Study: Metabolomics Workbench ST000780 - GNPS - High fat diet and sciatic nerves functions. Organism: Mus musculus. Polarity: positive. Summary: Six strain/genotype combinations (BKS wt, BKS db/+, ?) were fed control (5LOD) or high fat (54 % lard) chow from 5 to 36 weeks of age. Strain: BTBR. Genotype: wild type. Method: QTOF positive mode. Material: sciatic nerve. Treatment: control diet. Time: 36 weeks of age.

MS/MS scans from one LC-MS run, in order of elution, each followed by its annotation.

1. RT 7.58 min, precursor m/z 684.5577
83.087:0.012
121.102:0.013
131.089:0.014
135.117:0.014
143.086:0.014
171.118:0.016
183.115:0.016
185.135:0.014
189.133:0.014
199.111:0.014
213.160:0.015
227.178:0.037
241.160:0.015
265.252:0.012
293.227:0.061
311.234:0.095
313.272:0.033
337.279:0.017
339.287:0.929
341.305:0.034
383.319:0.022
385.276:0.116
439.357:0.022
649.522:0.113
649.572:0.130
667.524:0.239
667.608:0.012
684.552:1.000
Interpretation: Formula only (level 4): ion C43H74NO5+; adduct uncertain.
Peak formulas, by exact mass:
  293.227 C22H29+
  385.276 C25H37O3+
  649.522 C43H69O4+ (loss of H2O + NH3)
  684.552 C43H74NO5+ precursor

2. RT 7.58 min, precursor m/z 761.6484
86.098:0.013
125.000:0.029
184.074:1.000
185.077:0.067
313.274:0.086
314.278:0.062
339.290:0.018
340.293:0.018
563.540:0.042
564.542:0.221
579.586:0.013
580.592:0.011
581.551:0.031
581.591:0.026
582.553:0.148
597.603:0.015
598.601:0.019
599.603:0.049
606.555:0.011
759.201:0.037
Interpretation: [M+H]+ of SM 38:0;O2, C43H89N2O6P (rule-based lipid annotation).
Peak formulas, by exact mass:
  184.074 C5H15NO4P+
  313.274 C19H37O3+
  563.540 C37H71O3+ (loss of C6H19N2O3P)

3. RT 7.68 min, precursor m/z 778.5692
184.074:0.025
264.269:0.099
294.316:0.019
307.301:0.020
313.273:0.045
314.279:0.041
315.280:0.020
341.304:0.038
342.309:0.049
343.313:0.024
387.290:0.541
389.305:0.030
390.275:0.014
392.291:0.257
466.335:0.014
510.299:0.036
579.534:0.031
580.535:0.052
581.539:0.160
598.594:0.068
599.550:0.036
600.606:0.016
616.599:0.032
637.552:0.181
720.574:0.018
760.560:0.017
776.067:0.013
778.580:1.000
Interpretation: Likely formula C45H80NO7P ([M+H]+, ion C45H81NO7P+).
Peak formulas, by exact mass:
  184.074 C5H15NO4P+
  264.269 C18H34N+
  313.273 C19H37O3+
  341.304 C21H41O3+
  387.290 C25H39O3+
  389.305 C25H41O3+
  392.291 C20H43NO4P+
  510.299 C27H45NO6P+
  579.534 C37H71O4+ (loss of C8H10NO3P)
  598.594 C41H76NO+ (loss of C4H5O6P)
  778.580 C45H81NO7P+ precursor

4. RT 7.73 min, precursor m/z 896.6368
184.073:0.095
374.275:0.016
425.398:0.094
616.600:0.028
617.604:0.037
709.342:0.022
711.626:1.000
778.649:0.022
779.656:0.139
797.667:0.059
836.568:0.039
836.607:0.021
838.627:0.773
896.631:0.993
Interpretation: Fragments are those of a phosphatidylserine. Mass fits PS 44:4, C50H90NO10P, as [M+H]+. Only the total of carbons and double bonds is known.
Peak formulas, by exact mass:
  425.398 C27H53O3+
  896.631 C50H91NO10P+ precursor

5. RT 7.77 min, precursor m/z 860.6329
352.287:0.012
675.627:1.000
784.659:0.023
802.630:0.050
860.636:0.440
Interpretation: The ion is C47H91NO10P+. Class: Glycerophospholipids.
Peak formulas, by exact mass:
  802.630 C45H89NO8P+ (loss of C2H2O2)
  860.636 C47H91NO10P+ precursor

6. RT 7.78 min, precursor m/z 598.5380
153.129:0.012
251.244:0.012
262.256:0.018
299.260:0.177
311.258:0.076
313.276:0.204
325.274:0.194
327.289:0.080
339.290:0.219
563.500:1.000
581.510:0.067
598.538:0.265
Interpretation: [M+NH4]+ of DG 33:1, C36H68O5 (rule-based lipid annotation).
Peak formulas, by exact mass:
  299.260 C18H35O3+
  311.258 C19H35O3+
  313.276 C19H37O3+
  325.274 C20H37O3+
  327.289 C20H39O3+
  339.290 C21H39O3+
  598.538 C36H72NO5+ precursor

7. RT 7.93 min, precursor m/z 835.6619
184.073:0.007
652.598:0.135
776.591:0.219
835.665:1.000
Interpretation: Lipid SM 42:2;O2 (C47H93N2O6P, [M+Na]+); chains and positions are not fixed.
Peak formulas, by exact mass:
  776.591 C44H84NNaO6P+ (loss of C3H9N)
  835.665 C47H93N2NaO6P+ precursor

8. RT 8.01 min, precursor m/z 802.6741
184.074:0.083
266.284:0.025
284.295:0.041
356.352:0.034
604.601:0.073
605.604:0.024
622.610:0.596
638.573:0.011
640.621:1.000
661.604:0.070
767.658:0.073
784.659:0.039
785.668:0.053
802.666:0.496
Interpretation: The ion is C46H92NO9+.
Peak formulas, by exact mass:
  284.295 C18H38NO+
  604.601 C40H78NO2+ (loss of C6H14O7)
  622.610 C44H78O+•
  640.621 C44H80O2+•
  661.604 C39H81O7+ (loss of C7H11NO2)

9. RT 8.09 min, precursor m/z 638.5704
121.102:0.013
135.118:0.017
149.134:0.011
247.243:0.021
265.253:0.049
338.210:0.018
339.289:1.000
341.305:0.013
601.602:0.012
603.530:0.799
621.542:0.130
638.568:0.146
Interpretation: Likely formula C39H72O5 ([M+NH4]+, ion C39H76NO5+).
Peak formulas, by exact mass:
  265.253 C18H33O+
  339.289 C21H39O3+
  638.568 C39H76NO5+ precursor

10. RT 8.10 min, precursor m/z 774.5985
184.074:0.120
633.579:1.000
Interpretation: The ion is C43H85NO8P+.
Peak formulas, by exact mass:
  184.074 C5H15NO4P+

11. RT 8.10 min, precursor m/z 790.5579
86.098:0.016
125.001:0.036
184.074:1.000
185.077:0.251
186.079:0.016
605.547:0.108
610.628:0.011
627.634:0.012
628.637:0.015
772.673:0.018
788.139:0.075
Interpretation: Likely formula C42H80NO10P ([M+H]+, ion C42H81NO10P+).
Peak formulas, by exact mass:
  184.074 C5H15NO4P+

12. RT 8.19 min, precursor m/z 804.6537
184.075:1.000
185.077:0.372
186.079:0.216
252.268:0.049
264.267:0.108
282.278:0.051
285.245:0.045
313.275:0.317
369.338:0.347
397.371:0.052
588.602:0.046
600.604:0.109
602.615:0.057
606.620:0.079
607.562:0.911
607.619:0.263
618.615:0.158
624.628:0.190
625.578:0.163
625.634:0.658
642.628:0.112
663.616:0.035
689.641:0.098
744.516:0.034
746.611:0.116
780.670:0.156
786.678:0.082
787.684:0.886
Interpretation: Level 4: C45H90NO10+.
Peak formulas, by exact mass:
  184.075 C12H10NO+
  252.268 C17H34N+
  282.278 C18H36NO+
  285.245 C17H33O3+
  313.275 C19H37O3+
  369.338 C23H45O3+
  397.371 C25H49O3+
  606.620 C40H80NO2+ (loss of C5H10O8)
  607.619 C44H79+ (loss of CH11NO10)
  624.628 C40H82NO3+ (loss of C5H8O7)
  625.578 C39H77O5+ (loss of C6H13NO5)
  625.634 C44H81O+ (loss of CH9NO9)

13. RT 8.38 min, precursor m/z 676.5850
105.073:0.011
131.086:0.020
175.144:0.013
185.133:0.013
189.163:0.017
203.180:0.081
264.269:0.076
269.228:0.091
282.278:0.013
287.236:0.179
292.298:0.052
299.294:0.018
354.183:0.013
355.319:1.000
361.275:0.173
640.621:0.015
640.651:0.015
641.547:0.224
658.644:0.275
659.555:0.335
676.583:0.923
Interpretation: Level 4: C42H78NO5+.
Peak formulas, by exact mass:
  203.180 C15H23+
  264.269 C18H34N+
  269.228 C20H29+
  287.236 C20H31O+
  355.319 C22H43O3+
  361.275 C23H37O3+
  676.583 C42H78NO5+ precursor

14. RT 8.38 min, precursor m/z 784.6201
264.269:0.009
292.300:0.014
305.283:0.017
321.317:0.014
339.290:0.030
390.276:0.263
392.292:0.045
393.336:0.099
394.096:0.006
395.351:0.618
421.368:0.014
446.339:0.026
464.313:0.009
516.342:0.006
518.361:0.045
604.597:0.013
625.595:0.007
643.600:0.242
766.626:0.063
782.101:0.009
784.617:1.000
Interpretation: C45H86NO7P, [M+H]+: PE O-40:3 or an isomer (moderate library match).
Peak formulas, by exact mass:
  292.300 C20H38N+
  305.283 C21H37O+
  321.317 C22H41O+
  339.290 C21H39O3+
  390.276 C20H41NO4P+
  393.336 C25H45O3+
  395.351 C25H47O3+
  421.368 C27H49O3+
  446.339 C24H49NO4P+
  464.313 C23H47NO6P+
  518.361 C27H53NO6P+
  784.617 C45H87NO7P+ precursor

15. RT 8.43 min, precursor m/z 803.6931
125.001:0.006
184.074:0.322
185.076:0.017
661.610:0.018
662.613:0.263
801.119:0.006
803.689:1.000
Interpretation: SM 41:0;O2, C46H95N2O6P, [M+H]+; sphingomyelin by its class-specific fragments.
Peak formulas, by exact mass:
  184.074 C5H15NO4P+

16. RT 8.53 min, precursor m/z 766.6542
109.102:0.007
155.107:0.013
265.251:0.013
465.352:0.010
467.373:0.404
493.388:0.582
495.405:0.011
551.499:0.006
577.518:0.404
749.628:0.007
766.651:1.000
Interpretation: C46H84O7, [M+NH4]+: TG 43:2;O or an isomer (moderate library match).
Peak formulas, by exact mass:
  109.102 C8H13+
  155.107 C9H15O2+
  467.373 C28H51O5+
  493.388 C30H53O5+
  577.518 C37H69O4+ (loss of C9H19NO3)
  766.651 C46H88NO7+ precursor

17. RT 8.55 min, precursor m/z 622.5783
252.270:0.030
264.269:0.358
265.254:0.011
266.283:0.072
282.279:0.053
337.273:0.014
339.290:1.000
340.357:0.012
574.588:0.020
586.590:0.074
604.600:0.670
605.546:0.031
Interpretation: The ion is C39H76NO4+.
Peak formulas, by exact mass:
  264.269 C18H34N+
  266.283 C18H36N+
  282.279 C18H36NO+
  339.290 C21H39O3+

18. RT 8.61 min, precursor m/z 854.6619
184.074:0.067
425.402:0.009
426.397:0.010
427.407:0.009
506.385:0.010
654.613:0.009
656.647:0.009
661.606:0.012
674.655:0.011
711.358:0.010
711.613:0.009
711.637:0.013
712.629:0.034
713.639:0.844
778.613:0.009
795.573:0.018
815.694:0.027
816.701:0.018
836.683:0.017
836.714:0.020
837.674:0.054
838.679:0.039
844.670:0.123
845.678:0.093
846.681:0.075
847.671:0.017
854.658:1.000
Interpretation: Precursor ion composition C49H93NO8P+; no structure assigned.
Peak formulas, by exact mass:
  184.074 C5H15NO4P+
  712.629 C46H82NO4+ (loss of C3H11O4P)
  854.658 C49H93NO8P+ precursor

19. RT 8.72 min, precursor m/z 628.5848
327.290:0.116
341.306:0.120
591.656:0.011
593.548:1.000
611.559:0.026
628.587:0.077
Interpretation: Likely formula C38H74O5 ([M+NH4]+, ion C38H78NO5+). Class: Glycerolipids.
Peak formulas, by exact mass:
  327.290 C20H39O3+
  341.306 C21H41O3+
  593.548 C38H73O4+ (loss of H2O + NH3)
  628.587 C38H78NO5+ precursor

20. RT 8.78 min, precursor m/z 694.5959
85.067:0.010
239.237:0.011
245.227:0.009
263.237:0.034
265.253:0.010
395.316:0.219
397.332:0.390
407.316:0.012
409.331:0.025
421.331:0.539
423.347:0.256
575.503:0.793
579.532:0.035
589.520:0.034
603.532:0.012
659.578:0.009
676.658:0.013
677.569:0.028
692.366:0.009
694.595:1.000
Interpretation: Likely formula C42H76O6 ([M+NH4]+, ion C42H80NO6+).
Peak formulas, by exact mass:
  263.237 C18H31O+
  395.316 C24H43O4+
  397.332 C24H45O4+
  421.331 C26H45O4+
  423.347 C26H47O4+
  575.503 C37H67O4+ (loss of C5H13NO2)
  589.520 C38H69O4+ (loss of C4H11NO2)
  694.595 C42H80NO6+ precursor
